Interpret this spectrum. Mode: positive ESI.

add_spectrum(Spectrum="S1", SelectedIonMz=441.3557, ChargeState="1+", mz=[95.090, 121.105, 199.169, 377.342, 383.316, 387.325, 387.341, 405.338, 423.272, 423.348, 441.352], intensity=[13, 5, 6, 17, 8, 60, 26, 87, 27, 45, 100], label=["", "", "C12H23O2+", "C25H45O2+ (loss of CH2O2 + H2O)", "C23H43O4+ (loss of C3H6O)", "C26H43O2+ (loss of 3 H2O)", "", "C26H45O3+ (loss of 2 H2O)", "", "C26H47O4+ (loss of H2O)", ""])
-> Best ion formula, uncertain: C26H49O5+. Confidence 0.72. It comes off at 69 s.
Possible structures for C26H48O5 [M+H]+ (probability): CCCCCCCCCCCCCCCC(O)CC(O)CC(O)CC1CC=CC(=O)O1 0.38; Passifloricin A, CCCCCCCCCCCCCCC(O)CCC(O)CC(O)CC1CC=CC(=O)O1 0.09; something else 0.53

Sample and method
Organism: Homo sapiens
Material: fasted plasma
Clinical group: bipolar disorder (type I)
Method: positive mode QTOF
Dataset: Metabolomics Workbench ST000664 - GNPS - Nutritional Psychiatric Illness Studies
